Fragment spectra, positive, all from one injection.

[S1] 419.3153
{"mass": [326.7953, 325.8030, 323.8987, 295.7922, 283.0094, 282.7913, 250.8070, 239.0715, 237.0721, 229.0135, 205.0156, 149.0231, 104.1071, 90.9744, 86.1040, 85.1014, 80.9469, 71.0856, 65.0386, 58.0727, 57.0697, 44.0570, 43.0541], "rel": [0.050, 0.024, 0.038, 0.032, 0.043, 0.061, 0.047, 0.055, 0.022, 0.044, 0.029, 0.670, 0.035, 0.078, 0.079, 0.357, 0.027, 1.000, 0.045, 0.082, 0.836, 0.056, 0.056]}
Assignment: C26H42O4, seen as [M+H]+. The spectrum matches Diisononyl phthalate, CC(C)CCCCCCOC(=O)c1ccccc1C(=O)OCCCCCCC(C)C (MSI level 2). The isomer Bis(3,5,5-trimethylhexyl) phthalate (CC(CCOC(=O)c1ccccc1C(=O)OCCC(C)CC(C)(C)C)CC(C)(C)C) fits about as well.
Assigned peaks: 149.0231: C8H5O3+; 85.1014: C6H13+; 71.0856: C5H11+; 65.0386: C5H5+; 57.0697: C4H9+

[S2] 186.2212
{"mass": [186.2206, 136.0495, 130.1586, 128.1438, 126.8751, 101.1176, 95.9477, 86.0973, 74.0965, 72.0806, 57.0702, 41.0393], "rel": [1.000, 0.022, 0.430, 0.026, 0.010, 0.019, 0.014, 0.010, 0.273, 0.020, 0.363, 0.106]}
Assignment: Ion formula C12H28N+; adduct and structure open. Class: Organonitrogen compounds. Confidence 1.00.
Assigned peaks: 186.2206: precursor; 130.1586: C8H20N+; 128.1438: C8H18N+; 74.0965: C4H12N+; 72.0806: C4H10N+; 57.0702: C4H9+; 41.0393: C3H5+

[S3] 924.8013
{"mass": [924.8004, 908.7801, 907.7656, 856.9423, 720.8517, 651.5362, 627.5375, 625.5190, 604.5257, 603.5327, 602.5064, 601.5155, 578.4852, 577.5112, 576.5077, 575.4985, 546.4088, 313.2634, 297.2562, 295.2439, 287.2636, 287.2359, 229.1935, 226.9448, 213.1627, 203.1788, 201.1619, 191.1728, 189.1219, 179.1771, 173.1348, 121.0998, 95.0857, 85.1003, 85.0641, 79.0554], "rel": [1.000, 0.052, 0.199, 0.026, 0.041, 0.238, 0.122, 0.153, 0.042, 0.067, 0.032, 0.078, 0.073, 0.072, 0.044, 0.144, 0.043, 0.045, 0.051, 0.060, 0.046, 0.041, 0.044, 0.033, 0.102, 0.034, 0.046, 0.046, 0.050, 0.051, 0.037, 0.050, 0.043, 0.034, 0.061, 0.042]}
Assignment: triacylglycerol; TG 56:6; C59H102O6; [M+NH4]+.
Assigned peaks: 924.8004: precursor; 908.7801: C59H104O6+•; 625.5190: C41H69O4+; 603.5327: C39H71O4+; 601.5155: C39H69O4+; 576.5077: C37H68O4+•; 297.2562: C22H33+; 287.2359: C20H31O+; 213.1627: C16H21+; 203.1788: C15H23+; 95.0857: C7H11+; 85.1003: C6H13+; 85.0641: C5H9O+

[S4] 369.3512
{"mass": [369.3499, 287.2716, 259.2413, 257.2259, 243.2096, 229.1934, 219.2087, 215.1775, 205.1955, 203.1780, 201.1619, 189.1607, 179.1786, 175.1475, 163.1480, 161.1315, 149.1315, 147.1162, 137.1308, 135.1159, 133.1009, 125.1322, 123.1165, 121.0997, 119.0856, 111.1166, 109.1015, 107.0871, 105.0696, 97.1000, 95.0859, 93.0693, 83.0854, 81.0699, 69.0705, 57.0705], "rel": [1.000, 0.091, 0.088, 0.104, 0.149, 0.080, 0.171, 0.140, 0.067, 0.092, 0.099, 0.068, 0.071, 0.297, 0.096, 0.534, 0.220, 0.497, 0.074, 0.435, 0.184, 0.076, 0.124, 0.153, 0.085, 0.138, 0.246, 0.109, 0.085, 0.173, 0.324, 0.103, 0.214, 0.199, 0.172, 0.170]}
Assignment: Ion formula C27H45+; adduct and structure open. Class: Steroids and steroid derivatives. Confidence 1.00.
Assigned peaks: 369.3499: precursor; 287.2716: C21H35+; 259.2413: C19H31+; 257.2259: C19H29+; 243.2096: C18H27+; 205.1955: C15H25+; 203.1780: C15H23+; 179.1786: C13H23+; 175.1475: C13H19+; 163.1480: C12H19+; 161.1315: C12H17+; 149.1315: C11H17+; 147.1162: C11H15+; 135.1159: C10H15+; 133.1009: C10H13+; 125.1322: C9H17+; 123.1165: C9H15+; 119.0856: C9H11+; 111.1166: C8H15+; 109.1015: C8H13+; 105.0696: C8H9+; 97.1000: C7H13+; 95.0859: C7H11+; 93.0693: C7H9+; 83.0854: C6H11+; 81.0699: C6H9+; 69.0705: C5H9+; 57.0705: C4H9+

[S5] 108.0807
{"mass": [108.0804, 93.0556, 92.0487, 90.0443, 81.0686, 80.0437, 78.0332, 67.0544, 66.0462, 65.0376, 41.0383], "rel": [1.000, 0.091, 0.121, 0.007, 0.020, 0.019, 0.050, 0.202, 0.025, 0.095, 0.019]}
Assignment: Ion formula C7H10N+; adduct and structure open. Class: Pyridines and derivatives. Confidence 1.00.
Assigned peaks: 108.0804: precursor; 92.0487: C6H6N+; 78.0332: C5H4N+; 67.0544: C5H7+; 65.0376: C5H5+; 41.0383: C3H5+

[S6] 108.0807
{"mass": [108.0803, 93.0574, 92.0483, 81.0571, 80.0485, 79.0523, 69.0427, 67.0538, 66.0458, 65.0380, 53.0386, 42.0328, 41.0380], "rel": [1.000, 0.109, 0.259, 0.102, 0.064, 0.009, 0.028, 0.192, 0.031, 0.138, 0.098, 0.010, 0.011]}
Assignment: Ion formula C7H10N+; adduct and structure open. Class: Pyridines and derivatives. Confidence 1.00.
Assigned peaks: 108.0803: precursor; 93.0574: C6H7N+•; 92.0483: C6H6N+; 80.0485: C5H6N+; 67.0538: C5H7+; 65.0380: C5H5+; 53.0386: C4H5+; 41.0380: C3H5+

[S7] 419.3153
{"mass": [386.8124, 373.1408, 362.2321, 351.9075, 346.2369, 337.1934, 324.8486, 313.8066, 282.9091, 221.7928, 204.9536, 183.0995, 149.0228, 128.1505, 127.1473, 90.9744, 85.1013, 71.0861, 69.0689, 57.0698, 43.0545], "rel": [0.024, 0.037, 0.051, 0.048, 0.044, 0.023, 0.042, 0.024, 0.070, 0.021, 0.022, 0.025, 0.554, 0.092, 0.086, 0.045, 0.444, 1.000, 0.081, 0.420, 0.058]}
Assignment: Level 2: Bis(3,5,5-trimethylhexyl) phthalate | C26H42O4 | [M+H]+ | CC(CCOC(=O)c1ccccc1C(=O)OCCC(C)CC(C)(C)C)CC(C)(C)C Could also be Maxacalcitol (C=C1C(=CC=C2CCCC3(C)C2CCC3C(C)OCCC(C)(C)O)CC(O)CC1O).
Assigned peaks: 149.0228: C8H5O3+; 127.1473: C9H19+; 85.1013: C6H13+; 71.0861: C5H11+; 57.0698: C4H9+; 43.0545: C3H7+

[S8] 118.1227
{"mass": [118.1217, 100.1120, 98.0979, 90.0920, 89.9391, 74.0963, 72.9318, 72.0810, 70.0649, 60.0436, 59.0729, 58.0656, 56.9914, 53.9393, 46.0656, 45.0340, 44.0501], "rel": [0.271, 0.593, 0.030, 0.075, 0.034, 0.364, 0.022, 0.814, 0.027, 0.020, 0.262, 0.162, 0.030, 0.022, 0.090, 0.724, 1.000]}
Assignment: N,N-Diethylethanolamine, C6H15NO, [M+H]+, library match (level 2). SMILES CCN(CC)CCO. (Organic nitrogen compounds > Organonitrogen compounds).
Assigned peaks: 118.1217: precursor; 100.1120: C6H14N+; 74.0963: C4H12N+; 72.0810: C4H10N+; 70.0649: C4H8N+; 58.0656: C3H8N+; 46.0656: C2H8N+; 45.0340: C2H5O+; 44.0501: C2H6N+

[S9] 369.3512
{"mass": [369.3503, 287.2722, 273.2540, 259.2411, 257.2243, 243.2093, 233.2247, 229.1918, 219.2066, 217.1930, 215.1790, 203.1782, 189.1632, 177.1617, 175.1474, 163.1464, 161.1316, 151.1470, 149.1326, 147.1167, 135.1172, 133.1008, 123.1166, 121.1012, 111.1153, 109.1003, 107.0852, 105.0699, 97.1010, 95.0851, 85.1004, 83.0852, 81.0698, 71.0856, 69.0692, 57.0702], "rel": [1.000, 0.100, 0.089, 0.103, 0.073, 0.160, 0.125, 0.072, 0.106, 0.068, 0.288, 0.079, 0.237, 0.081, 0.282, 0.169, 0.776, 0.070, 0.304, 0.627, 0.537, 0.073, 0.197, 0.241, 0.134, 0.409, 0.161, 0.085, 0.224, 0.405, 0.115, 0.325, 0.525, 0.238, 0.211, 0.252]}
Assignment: Ion formula C27H45+; adduct and structure open. Confidence 1.00.
Assigned peaks: 369.3503: precursor; 287.2722: C21H35+; 259.2411: C19H31+; 243.2093: C18H27+; 215.1790: C16H23+; 203.1782: C15H23+; 189.1632: C14H21+; 175.1474: C13H19+; 161.1316: C12H17+; 151.1470: C11H19+; 149.1326: C11H17+; 147.1167: C11H15+; 135.1172: C10H15+; 133.1008: C10H13+; 123.1166: C9H15+; 121.1012: C9H13+; 109.1003: C8H13+; 107.0852: C8H11+; 105.0699: C8H9+; 97.1010: C7H13+; 95.0851: C7H11+; 85.1004: C6H13+; 83.0852: C6H11+; 81.0698: C6H9+; 71.0856: C5H11+; 69.0692: C5H9+; 57.0702: C4H9+

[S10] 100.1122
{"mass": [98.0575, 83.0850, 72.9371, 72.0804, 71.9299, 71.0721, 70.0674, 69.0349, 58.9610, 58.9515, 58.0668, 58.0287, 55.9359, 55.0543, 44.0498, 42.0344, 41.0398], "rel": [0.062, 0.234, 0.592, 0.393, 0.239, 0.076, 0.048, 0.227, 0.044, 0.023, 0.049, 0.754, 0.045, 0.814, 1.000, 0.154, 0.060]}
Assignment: Ion C6H14N+, likely [M+H]+ of C6H13N; structure open. Confidence 0.97.
Assigned peaks: 83.0850: C6H11+; 72.0804: C4H10N+; 55.0543: C4H7+; 44.0498: C2H6N+; 42.0344: C2H4N+
Chance of each structure for C6H13N [M+H]+: CC1CCCCN1 0.13; Cyclohexylamine, NC1CCCCC1 0.06; 2,5-dimethylpyrrolidine, CC1CCC(C)N1 0.03; other 0.78

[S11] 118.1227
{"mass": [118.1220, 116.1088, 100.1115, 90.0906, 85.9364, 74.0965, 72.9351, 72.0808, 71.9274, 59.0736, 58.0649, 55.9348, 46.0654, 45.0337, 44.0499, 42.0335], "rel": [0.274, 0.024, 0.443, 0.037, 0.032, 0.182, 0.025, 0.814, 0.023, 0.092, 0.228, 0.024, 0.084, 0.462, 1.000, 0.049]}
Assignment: Neutral formula C6H15NO ([M+H]+); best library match N,N-Diethylethanolamine, SMILES CCN(CC)CCO.
Assigned peaks: 118.1220: precursor; 100.1115: C6H14N+; 74.0965: C4H12N+; 72.0808: C4H10N+; 58.0649: C3H8N+; 46.0654: C2H8N+; 45.0337: C2H5O+; 44.0499: C2H6N+

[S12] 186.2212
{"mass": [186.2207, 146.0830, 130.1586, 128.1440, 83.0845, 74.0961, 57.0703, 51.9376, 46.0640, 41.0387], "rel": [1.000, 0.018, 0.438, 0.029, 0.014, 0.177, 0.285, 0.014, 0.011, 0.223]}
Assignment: Ion formula C12H28N+; adduct and structure open. Class: Organonitrogen compounds. Confidence 1.00.
Assigned peaks: 186.2207: precursor; 130.1586: C8H20N+; 128.1440: C8H18N+; 74.0961: C4H12N+; 57.0703: C4H9+; 41.0387: C3H5+

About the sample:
Species: Homo sapiens
Acquired on: 6545 Q-TOF LC/MS
Dataset: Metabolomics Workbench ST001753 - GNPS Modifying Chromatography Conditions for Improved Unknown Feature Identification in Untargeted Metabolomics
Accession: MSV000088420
